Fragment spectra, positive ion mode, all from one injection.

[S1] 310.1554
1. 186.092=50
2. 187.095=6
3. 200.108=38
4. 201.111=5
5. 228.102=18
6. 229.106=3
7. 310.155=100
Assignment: Main product ions: 228.102 C14H14NO2+, 200.108 C13H14NO+, 186.092 C12H12NO+. Ion C18H20N3O2+, likely [M+H]+ of C18H19N3O2; structure open. tR 2.3 min.
Candidates for C18H19N3O2 [M+H]+, with the chance of each: Cc1nccn1CC1CCc2c(c3cccc(O)c3n2C)C1=O (0.27); Cc1nccn1CC1CCc2c(c3ccc(O)cc3n2C)C1=O (0.13); Cc1nccn1CC1CCc2c(c3cc(O)ccc3n2C)C1=O (0.10); none of these (0.50)

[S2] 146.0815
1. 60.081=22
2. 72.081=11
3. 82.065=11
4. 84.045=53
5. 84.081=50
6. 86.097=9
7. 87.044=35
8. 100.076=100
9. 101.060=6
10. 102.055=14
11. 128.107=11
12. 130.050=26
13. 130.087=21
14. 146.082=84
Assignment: Fragments: 130.050 C5H8NO3+, 102.055 C4H8NO2+, 100.076 C5H10NO+, 84.081 C5H10N+, 84.045 C4H6NO+, 82.065 C5H8N+. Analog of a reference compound (CC(O)CNC(C)C(=O)O); mass difference -2.0157, -H2. Ion C6H12NO3+, neutral C6H11NO3. Probably two fewer hydrogens (one more ring or double bond); the site is not known. The formula is firmer than the structure. tR 0.3 min.

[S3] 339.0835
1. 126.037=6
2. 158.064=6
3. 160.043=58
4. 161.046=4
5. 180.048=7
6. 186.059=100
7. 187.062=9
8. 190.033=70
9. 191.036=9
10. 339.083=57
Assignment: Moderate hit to Pyochelin Methyl Ester, COC(=O)C1CSC(C2CSC(c3ccccc3O)=N2)N1C; C15H18N2O3S2 as [M+H]+. The formula is firmer than the structure. tR 5.1 min.

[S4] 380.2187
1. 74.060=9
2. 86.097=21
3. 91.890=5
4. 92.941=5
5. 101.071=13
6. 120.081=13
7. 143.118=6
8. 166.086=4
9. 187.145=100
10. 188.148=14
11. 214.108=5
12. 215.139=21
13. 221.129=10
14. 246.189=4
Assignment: Peaks explained: 221.129 C12H17N2O2+, 215.139 C10H19N2O3+, 187.145 C9H19N2O2+, 120.081 C8H10N+, 101.071 C4H9N2O+, 86.097 C5H12N+. Ion C19H30N3O5+, likely [M+H]+ of C19H29N3O5; structure open. Class: Polypeptides. tR 2.8 min.
Candidates for C19H29N3O5 [M+H]+, with the chance of each: Thr-Ile-Phe, CCC(C)C(NC(=O)C(N)C(C)O)C(=O)NC(Cc1ccccc1)C(=O)O (0.44); Thr-Leu-Phe, CC(C)CC(NC(=O)C(N)C(C)O)C(=O)NC(Cc1ccccc1)C(=O)O (0.07); none of these (0.49)

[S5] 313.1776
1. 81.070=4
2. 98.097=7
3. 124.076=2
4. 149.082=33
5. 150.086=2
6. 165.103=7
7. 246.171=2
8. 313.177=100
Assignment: Fragments: 165.103 C9H13N2O+, 149.082 C7H9N4+, 98.097 C6H12N+, 81.070 C6H9+. Neutral formula C16H20N6O ([M+H]+); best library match Tofacitinib, SMILES N(C)(c1ncnc2[nH]ccc12)C1CN(C(=O)CC#N)CCC1C. tR 2.3 min.

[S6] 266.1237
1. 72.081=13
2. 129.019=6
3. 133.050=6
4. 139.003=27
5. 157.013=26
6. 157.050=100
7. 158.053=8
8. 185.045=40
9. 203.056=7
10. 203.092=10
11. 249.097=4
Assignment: Peaks explained: 203.092 C9H15O5+, 185.045 C8H9O5+, 157.050 C7H9O4+. Ion C10H20NO7+, likely [M+NH4]+ of C10H16O7; structure open. Class: Carboxylic acids and derivatives. tR 2.6 min.
Candidates for C10H16O7 [M+NH4]+, with the chance of each: CCOC(=O)CC(O)(CC(=O)OCC)C(=O)O (0.24); 5-ethoxy-3-ethoxycarbonyl-3-hydroxy-5-oxopentanoic acid, CCOC(=O)CC(O)(CC(=O)O)C(=O)OCC (0.18); 2-ethoxy-3-(2-ethoxy-2-oxoethyl)butanedioic acid, CCOC(=O)CC(C(=O)O)C(OCC)C(=O)O (0.04); 2-ethoxy-2-(2-ethoxy-2-oxoethyl)butanedioic acid, CCOC(=O)CC(CC(=O)O)(OCC)C(=O)O (0.03); none of these (0.51)

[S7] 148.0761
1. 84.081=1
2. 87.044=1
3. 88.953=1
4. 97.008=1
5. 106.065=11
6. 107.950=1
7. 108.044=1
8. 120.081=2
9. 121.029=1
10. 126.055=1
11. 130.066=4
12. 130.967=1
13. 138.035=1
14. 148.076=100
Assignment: Ion C9H10NO+, likely [M+H]+ of C9H9NO; structure open. tR 2.9 min.
Candidates for C9H9NO [M+H]+, with the chance of each: O=C1CCc2ccccc2N1 (0.16); Indole-3-carbinol, OCc1c[nH]c2ccccc12 (0.06); none of these (0.78)

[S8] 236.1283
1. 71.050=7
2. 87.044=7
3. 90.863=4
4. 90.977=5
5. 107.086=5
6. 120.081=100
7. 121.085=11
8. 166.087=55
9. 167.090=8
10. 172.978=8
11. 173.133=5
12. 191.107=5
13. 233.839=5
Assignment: Peaks explained: 166.087 C9H12NO2+, 120.081 C8H10N+, 71.050 C4H7O+. Tentative: Phe-C4:0 (C13H17NO3, [M+H]+), CCCC(=O)NC(Cc1ccccc1)C(=O)O, or a close isomer. tR 3.3 min.

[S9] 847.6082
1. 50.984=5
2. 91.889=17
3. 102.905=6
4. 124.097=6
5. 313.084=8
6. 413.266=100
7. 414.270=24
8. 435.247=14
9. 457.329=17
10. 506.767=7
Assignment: No confident match or formula. tR 4.7 min.

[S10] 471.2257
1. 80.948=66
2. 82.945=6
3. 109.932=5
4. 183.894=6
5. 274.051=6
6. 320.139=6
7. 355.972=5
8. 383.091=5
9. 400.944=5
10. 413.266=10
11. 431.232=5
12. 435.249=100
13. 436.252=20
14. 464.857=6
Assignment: Unassigned. tR 4.7 min.

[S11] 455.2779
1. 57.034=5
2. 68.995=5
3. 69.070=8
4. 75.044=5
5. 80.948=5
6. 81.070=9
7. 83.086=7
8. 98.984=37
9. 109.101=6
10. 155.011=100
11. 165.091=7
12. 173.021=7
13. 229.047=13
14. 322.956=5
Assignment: Fragments: 229.047 C6H14O7P+, 155.011 C3H8O5P+, 98.984 H4O4P+. Ion C21H44O8P+, likely [M+H]+ of C21H43O8P; structure open. Class: Glycerophospholipids. tR 5.4 min.

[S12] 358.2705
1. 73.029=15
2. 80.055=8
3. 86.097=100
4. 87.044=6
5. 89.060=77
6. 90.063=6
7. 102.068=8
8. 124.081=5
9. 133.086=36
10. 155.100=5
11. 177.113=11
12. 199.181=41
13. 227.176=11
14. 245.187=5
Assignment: Assigned ions: 245.187 C12H25N2O3+, 227.176 C12H23N2O2+, 199.181 C11H23N2O+, 87.044 C4H7O2+, 86.097 C5H12N+, 73.029 C3H5O2+. Ion C18H36N3O4+, likely [M+H]+ of C18H35N3O4; structure open. tR 2.9 min.

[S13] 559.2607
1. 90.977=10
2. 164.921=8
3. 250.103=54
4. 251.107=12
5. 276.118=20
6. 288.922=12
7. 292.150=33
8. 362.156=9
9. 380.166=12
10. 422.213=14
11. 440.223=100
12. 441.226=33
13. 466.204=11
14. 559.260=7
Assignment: Fragment formulas: 466.204 C27H29FNO5+, 292.150 C20H19FN+, 276.118 C19H15FN+, 250.103 C17H13FN+. Ion C33H36FN2O5+, likely [M+H]+ of C33H35FN2O5; structure open. Class: Pyrroles. tR 4.8 min.

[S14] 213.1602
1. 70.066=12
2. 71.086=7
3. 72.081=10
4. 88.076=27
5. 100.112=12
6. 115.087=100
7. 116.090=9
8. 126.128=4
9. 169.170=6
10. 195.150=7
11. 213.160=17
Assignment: Ion formula C11H21N2O2+; adduct and structure open. Class: Carboxylic acids and derivatives. tR 2.8 min.

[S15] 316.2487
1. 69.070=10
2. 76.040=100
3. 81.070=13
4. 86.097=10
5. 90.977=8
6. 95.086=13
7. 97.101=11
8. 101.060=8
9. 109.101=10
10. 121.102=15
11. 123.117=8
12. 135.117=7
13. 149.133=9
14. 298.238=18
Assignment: Fragments: 298.238 C17H32NO3+, 121.102 C9H13+, 81.070 C6H9+, 76.040 C2H6NO2+. Ion formula C17H34NO4+; adduct and structure open. Class: Carboxylic acids and derivatives. tR 5.2 min.

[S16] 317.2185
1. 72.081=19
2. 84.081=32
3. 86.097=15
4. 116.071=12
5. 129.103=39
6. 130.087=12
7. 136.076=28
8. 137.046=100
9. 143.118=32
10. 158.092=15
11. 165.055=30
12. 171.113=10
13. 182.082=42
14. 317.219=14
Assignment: Main product ions: 165.055 C9H9O3+, 143.118 C7H15N2O+, 137.046 C5H5N4O+, 136.076 C8H10NO+, 129.103 C6H13N2O+, 84.081 C5H10N+. Ion C14H29N4O4+, likely [M+H]+ of C14H28N4O4; structure open. Class: Polypeptides. tR 0.3 min.
Candidates for C14H28N4O4 [M+H]+, with the chance of each: glycylisoleucyllysine, CCC(C)C(NC(=O)CN)C(=O)NC(CCCCN)C(=O)O (0.06); leucylglycyllysine, CC(C)CC(N)C(=O)NCC(=O)NC(CCCCN)C(=O)O (0.03); isoleucylglycyllysine, CCC(C)C(N)C(=O)NCC(=O)NC(CCCCN)C(=O)O (0.03); none of these (0.88)

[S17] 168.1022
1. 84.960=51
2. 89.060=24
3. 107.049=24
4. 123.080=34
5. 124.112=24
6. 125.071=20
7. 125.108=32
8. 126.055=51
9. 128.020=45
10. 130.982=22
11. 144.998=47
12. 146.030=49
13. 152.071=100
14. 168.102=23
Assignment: Fragments: 152.071 C8H10NO2+, 126.055 C6H8NO2+, 124.112 C8H14N+, 107.049 C7H7O+. Ion formula C9H14NO2+; adduct and structure open. tR 0.4 min.
Candidates for C9H13NO2 [M+H]+, with the chance of each: pyrithyldione, CCC1(CC)C(=O)C=CN=C1O (0.12); none of these (0.88)

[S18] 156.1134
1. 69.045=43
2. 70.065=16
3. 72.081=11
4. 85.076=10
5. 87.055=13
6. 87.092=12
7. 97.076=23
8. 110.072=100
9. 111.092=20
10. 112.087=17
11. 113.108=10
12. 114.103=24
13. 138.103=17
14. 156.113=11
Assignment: Fragments: 114.103 C5H12N3+, 110.072 C5H8N3+, 69.045 C3H5N2+. Ion C7H14N3O+, likely [M+H]+ of C7H13N3O; structure open. tR 7.8 min.

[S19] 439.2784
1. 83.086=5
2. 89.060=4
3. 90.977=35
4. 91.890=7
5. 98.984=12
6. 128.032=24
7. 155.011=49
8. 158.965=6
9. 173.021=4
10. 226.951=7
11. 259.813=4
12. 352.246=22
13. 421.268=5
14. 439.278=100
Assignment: Main product ions: 421.268 C21H38N2NaO5+, 352.246 C18H35NNaO4+, 128.032 C3H7NNaO3+, 83.086 C6H11+. Ion C21H40N2NaO6+, likely [M+Na]+ of C21H40N2O6; structure open. tR 5.2 min.

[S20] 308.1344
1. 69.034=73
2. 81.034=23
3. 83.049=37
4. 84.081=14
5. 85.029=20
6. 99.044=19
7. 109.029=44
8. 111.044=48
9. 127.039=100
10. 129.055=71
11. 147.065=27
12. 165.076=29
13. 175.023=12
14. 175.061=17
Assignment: Fragments: 127.039 C6H7O3+, 69.034 C4H5O+. Ion C12H22NO8+, likely [M+NH4]+ of C12H18O8; structure open. tR 0.4 min.

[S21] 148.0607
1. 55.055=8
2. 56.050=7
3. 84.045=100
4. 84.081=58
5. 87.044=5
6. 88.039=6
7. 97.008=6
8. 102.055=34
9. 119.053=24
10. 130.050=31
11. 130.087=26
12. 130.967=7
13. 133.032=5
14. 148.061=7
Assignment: Assigned ions: 130.050 C5H8NO3+, 102.055 C4H8NO2+, 84.045 C4H6NO+. Ion formula C5H10NO4+; adduct and structure open. May be an in-source fragment. tR 0.4 min.

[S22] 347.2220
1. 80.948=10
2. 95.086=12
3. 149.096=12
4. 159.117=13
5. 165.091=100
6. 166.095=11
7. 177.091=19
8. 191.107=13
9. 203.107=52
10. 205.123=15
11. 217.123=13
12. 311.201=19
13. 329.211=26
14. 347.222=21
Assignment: Fragment formulas: 329.211 C21H29O3+, 203.107 C13H15O2+, 177.091 C11H13O2+, 165.091 C10H13O2+. Ion C21H31O4+, likely [M+H]+ of C21H30O4; structure open. tR 4.8 min.
Candidates for C21H30O4 [M+H]+, with the chance of each: Cc1c(C)c2c(c(C)c1O)C=CC(C)(CCCC(C)CCC(=O)O)O2 (in silico) (0.13); none of these (0.87)

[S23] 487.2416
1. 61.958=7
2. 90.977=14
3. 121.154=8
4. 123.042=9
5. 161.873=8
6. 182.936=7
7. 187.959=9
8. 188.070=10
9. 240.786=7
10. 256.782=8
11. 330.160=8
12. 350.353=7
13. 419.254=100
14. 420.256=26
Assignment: No confident match or formula. tR 5.9 min.

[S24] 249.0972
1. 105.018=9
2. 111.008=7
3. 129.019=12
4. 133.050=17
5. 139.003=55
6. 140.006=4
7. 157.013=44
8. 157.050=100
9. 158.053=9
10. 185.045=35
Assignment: Main product ions: 185.045 C8H9O5+, 157.050 C7H9O4+, 133.050 C5H9O4+, 129.019 C5H5O4+. Ion C10H17O7+, likely [M+H]+ of C10H16O7; structure open. Class: Carboxylic acids and derivatives. tR 2.6 min.
Candidates for C10H16O7 [M+H]+, with the chance of each: 5-ethoxy-3-ethoxycarbonyl-3-hydroxy-5-oxopentanoic acid, CCOC(=O)CC(O)(CC(=O)O)C(=O)OCC (0.30); CCOC(=O)CC(O)(CC(=O)OCC)C(=O)O (0.29); 2-ethoxy-2-(2-ethoxy-2-oxoethyl)butanedioic acid, CCOC(=O)CC(CC(=O)O)(OCC)C(=O)O (0.05); none of these (0.36)

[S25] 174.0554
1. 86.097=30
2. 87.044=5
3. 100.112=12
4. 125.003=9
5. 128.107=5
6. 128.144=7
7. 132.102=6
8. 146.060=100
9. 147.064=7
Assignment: Ion C10H8NO2+, likely [M+H]+ of C10H7NO2; structure open. tR 2.4 min.
Candidates for C10H7NO2 [M+H]+, with the chance of each: 2-quinolinecarboxylic acid, O=C(O)c1ccc2ccccc2n1 (0.32); none of these (0.68)

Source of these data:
Species: Homo sapiens
Acquired on: Q Exactive
Preparation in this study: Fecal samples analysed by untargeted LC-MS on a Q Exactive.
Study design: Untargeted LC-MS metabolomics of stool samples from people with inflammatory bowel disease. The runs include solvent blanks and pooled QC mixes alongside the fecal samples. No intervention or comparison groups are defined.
This injection: clinical group: inflammatory bowel disease; material: feces
Study: IBD Stool Samples Metabolomics
